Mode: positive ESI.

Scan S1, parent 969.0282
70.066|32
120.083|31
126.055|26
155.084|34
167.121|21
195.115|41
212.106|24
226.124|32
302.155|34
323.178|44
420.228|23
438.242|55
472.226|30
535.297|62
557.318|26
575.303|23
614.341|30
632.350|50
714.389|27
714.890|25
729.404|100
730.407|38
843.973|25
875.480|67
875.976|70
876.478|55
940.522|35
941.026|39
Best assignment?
Unassigned. Retention 4.5 min.

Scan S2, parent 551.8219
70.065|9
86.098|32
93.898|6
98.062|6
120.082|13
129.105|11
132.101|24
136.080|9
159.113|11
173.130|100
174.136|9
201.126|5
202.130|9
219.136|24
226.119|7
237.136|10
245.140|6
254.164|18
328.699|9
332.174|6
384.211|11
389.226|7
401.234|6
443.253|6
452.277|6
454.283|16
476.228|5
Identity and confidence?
Not annotated. Retention 4.0 min.

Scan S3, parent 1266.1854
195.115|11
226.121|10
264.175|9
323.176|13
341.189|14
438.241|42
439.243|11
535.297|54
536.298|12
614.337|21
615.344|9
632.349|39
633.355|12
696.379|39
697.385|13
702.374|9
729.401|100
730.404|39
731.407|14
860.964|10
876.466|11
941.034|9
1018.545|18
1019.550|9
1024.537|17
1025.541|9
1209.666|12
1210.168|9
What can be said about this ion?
Unassigned. Retention 4.6 min.

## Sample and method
Species: Homo sapiens
Acquired on: maXis
Study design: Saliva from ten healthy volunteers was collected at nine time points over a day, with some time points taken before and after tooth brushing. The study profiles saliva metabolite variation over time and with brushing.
This injection: extract: methanol; material: saliva; treatment: after tooth brushing; time: time point 2
Study: SEED - Saliva Metabolomics
MassIVE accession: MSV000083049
